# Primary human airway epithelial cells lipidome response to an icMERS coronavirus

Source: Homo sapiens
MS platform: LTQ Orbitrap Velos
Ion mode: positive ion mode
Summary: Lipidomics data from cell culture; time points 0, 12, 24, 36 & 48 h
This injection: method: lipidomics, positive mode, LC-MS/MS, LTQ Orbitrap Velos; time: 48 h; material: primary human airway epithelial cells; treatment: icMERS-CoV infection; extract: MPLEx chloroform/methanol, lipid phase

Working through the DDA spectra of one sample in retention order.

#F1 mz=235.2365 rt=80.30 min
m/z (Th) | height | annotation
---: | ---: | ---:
91.0538 | 2 | 
95.0851 | 2 | 
105.0329 | 8 | 
109.1004 | 2 | 
118.1220 | 100 | C6H16NO+
119.0847 | 1 | 
121.1008 | 1 | 
132.1378 | 2 | 
133.1002 | 1 | 
165.1373 | 2 | 
175.1109 | 2 | 
179.1055 | 8 | 
207.0790 | 8 | 
217.1933 | 3 | 
Composition C12H31N2O2+; not identified further.

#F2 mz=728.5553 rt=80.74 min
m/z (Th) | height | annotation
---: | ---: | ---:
95.0850 | 4 | C7H11+
97.1006 | 3 | 
109.1003 | 3 | 
121.1003 | 3 | 
135.1158 | 3 | 
146.9807 | 4 | 
149.1320 | 2 | 
184.0725 | 2 | 
265.2494 | 3 | 
292.2979 | 6 | C20H38N+
339.2871 | 100 | C21H39O3+
365.3024 | 11 | C23H41O3+
390.2741 | 15 | C20H41NO4P+
610.6706 | 2 | 
C41H79NO7P+; most likely C41H78NO7P as [M+H]+. No structure assigned. Class: Glycerophospholipids.

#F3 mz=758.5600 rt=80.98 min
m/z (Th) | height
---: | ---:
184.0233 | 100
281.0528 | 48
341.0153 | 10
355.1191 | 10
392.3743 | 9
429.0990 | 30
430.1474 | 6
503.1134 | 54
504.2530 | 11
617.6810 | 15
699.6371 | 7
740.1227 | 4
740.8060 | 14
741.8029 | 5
Unassigned.

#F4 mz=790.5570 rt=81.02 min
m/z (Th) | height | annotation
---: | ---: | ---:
124.9993 | 2 | 
133.0850 | 2 | 
167.9784 | 1 | 
184.0723 | 100 | C5H15NO4P+
185.0759 | 21 | 
186.0766 | 8 | 
534.5942 | 2 | 
605.5461 | 2 | 
636.6906 | 1 | 
649.5023 | 1 | 
666.6187 | 1 | 
772.8588 | 1 | 
C42H81NO10P+; most likely C42H80NO10P as [M+H]+. No structure assigned. Class: Glycerophospholipids.

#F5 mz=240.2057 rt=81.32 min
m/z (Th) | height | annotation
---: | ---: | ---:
97.0755 | 2 | 
98.0959 | 3 | 
99.0912 | 3 | 
100.0753 | 8 | C5H10NO+
100.1116 | 30 | C6H14N+
105.0329 | 2 | 
114.0909 | 3 | 
141.1015 | 2 | 
141.1266 | 2 | 
143.1170 | 2 | 
164.1425 | 4 | 
181.1688 | 100 | C11H21N2+ (loss of C2H5NO)
223.1790 | 2 | 
240.2074 | 48 | precursor
C13H26N3O+ fits the precursor and fragments; [M+H]+ of C13H25N3O. Structure not assigned.

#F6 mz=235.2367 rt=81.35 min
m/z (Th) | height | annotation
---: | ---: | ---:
91.0537 | 1 | 
95.0852 | 1 | 
105.0330 | 5 | 
118.1219 | 100 | C6H16NO+
123.1158 | 1 | 
132.1376 | 2 | 
147.1160 | 1 | 
161.1306 | 1 | 
165.1363 | 1 | 
179.1055 | 5 | 
207.0788 | 5 | 
217.1561 | 2 | 
217.1941 | 3 | 
Composition C12H31N2O2+; not identified further.

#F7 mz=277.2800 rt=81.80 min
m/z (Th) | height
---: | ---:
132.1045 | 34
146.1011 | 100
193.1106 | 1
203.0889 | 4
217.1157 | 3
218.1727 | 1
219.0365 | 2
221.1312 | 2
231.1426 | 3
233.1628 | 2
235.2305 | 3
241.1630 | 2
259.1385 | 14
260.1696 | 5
Not annotated.

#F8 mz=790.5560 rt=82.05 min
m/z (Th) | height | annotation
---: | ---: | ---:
124.9987 | 3 | 
133.0856 | 2 | 
184.0723 | 100 | C5H15NO4P+
185.0758 | 21 | 
186.0765 | 8 | 
227.1975 | 2 | 
441.2302 | 1 | 
534.5982 | 2 | 
605.5450 | 6 | C39H73O4+
649.5130 | 1 | 
C42H81NO10P+; most likely C42H80NO10P as [M+H]+. No structure assigned. Class: Glycerophospholipids.

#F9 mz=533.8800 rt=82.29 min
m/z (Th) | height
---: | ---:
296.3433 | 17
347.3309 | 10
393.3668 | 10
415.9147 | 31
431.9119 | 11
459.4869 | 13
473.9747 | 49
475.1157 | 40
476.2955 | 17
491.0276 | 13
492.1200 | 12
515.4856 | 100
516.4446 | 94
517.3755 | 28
Not annotated.

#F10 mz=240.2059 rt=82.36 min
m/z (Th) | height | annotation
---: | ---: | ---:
97.0756 | 2 | 
98.0959 | 3 | 
99.0912 | 3 | 
100.0752 | 8 | C5H10NO+
100.1115 | 31 | C6H14N+
105.0330 | 2 | 
114.0907 | 3 | 
141.1013 | 3 | 
141.1263 | 2 | 
142.1091 | 2 | 
164.1422 | 4 | C11H18N+ (loss of C2H8N2O)
181.1687 | 100 | C11H21N2+ (loss of C2H5NO)
223.1792 | 2 | 
240.2074 | 46 | precursor
Formula C13H25N3O ([M+H]+), rings plus double bonds: 3. No structure assigned.

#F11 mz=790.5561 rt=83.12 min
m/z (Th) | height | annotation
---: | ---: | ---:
121.0274 | 2 | 
124.9989 | 3 | 
133.0852 | 2 | 
184.0722 | 100 | C5H15NO4P+
185.0759 | 22 | 
186.0767 | 9 | 
227.2003 | 1 | 
534.5925 | 2 | 
605.5472 | 7 | C39H73O4+
649.5114 | 1 | 
666.6129 | 1 | 
C42H81NO10P+; most likely C42H80NO10P as [M+H]+. No structure assigned. Class: Glycerophospholipids.

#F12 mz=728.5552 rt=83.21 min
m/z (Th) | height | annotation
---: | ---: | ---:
95.0850 | 16 | C7H11+
97.1007 | 9 | C7H13+
107.0851 | 5 | C8H11+
109.1006 | 12 | C8H13+
121.1003 | 9 | C9H13+
135.1159 | 9 | C10H15+
146.9806 | 9 | 
149.1314 | 5 | C11H17+
184.0727 | 6 | C5H15NO4P+
265.2504 | 5 | C18H33O+
292.2983 | 20 | C20H38N+
339.2873 | 100 | C21H39O3+
365.3040 | 8 | C23H41O3+
390.2740 | 15 | C20H41NO4P+
C41H79NO7P+; most likely C41H78NO7P as [M+H]+. No structure assigned. Class: Glycerophospholipids.

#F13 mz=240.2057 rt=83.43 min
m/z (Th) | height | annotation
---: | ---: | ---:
97.0756 | 2 | 
98.0959 | 3 | 
99.0912 | 3 | 
100.0752 | 8 | C5H10NO+
100.1115 | 30 | C6H14N+
114.0906 | 4 | 
125.1066 | 2 | 
141.1014 | 2 | 
141.1263 | 2 | 
142.1091 | 2 | 
143.1167 | 2 | 
164.1426 | 4 | 
181.1687 | 100 | C11H21N2+ (loss of C2H5NO)
240.2074 | 46 | precursor
Level 4: C13H25N3O | [M+H]+.

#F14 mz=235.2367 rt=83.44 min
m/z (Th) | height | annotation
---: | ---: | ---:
105.0330 | 5 | 
109.1009 | 1 | 
118.1220 | 100 | C6H16NO+
119.0846 | 1 | 
132.1376 | 2 | 
133.1006 | 1 | 
175.1108 | 1 | 
179.1056 | 4 | 
207.0790 | 4 | 
217.0987 | 1 | 
217.1202 | 1 | 
217.1939 | 3 | 
Composition C12H31N2O2+; not identified further.

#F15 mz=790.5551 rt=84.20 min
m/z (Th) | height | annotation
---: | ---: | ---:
121.0279 | 2 | 
124.9989 | 3 | 
133.0852 | 2 | 
184.0722 | 100 | C5H15NO4P+
185.0761 | 21 | 
186.0767 | 9 | 
534.5995 | 1 | 
605.5463 | 7 | C39H73O4+
649.5166 | 2 | 
666.6054 | 1 | 
C42H81NO10P+; most likely C42H80NO10P as [M+H]+. No structure assigned. Class: Glycerophospholipids.

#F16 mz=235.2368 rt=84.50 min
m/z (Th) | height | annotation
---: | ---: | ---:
91.0540 | 1 | 
95.0849 | 2 | 
105.0330 | 4 | 
118.1220 | 100 | C6H16NO+
132.1374 | 2 | 
137.0953 | 1 | 
179.1055 | 4 | 
193.1224 | 1 | 
207.0792 | 4 | 
217.1937 | 3 | 
Composition C12H31N2O2+; not identified further.

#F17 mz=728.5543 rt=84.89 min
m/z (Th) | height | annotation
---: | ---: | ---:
95.0850 | 15 | C7H11+
97.1007 | 10 | C7H13+
107.0850 | 5 | C8H11+
109.1007 | 10 | C8H13+
121.1005 | 10 | C9H13+
123.1160 | 5 | C9H15+
135.1158 | 9 | C10H15+
146.9810 | 9 | 
149.1318 | 5 | C11H17+
184.0725 | 8 | C5H15NO4P+
292.2981 | 20 | C20H38N+
339.2874 | 100 | C21H39O3+
365.3028 | 10 | C23H41O3+
390.2740 | 13 | C20H41NO4P+
C41H79NO7P+; most likely C41H78NO7P as [M+H]+. No structure assigned. Class: Glycerophospholipids.

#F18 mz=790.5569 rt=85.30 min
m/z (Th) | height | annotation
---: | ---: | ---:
97.1013 | 1 | 
121.0276 | 3 | 
124.9994 | 2 | 
133.0852 | 2 | 
164.0077 | 1 | 
184.0721 | 100 | C5H15NO4P+
185.0757 | 23 | 
186.0765 | 8 | 
605.5462 | 10 | C39H73O4+
649.5066 | 2 | 
C42H81NO10P+; most likely C42H80NO10P as [M+H]+. No structure assigned. Class: Glycerophospholipids.

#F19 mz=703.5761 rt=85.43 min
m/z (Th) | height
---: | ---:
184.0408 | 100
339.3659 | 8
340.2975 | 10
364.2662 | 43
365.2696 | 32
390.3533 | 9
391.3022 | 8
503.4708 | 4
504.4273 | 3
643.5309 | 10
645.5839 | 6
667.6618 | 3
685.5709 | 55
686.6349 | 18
No confident match or formula.

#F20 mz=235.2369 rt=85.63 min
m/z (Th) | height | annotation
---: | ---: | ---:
95.0848 | 1 | 
105.0329 | 5 | 
109.1006 | 1 | 
118.1220 | 100 | C6H16NO+
123.0793 | 1 | 
123.1163 | 1 | 
132.1375 | 2 | 
137.0952 | 1 | 
175.1474 | 1 | 
179.1057 | 4 | 
207.0793 | 4 | 
217.0995 | 1 | 
217.1586 | 1 | 
217.1936 | 2 | 
Composition C12H31N2O2+; not identified further.
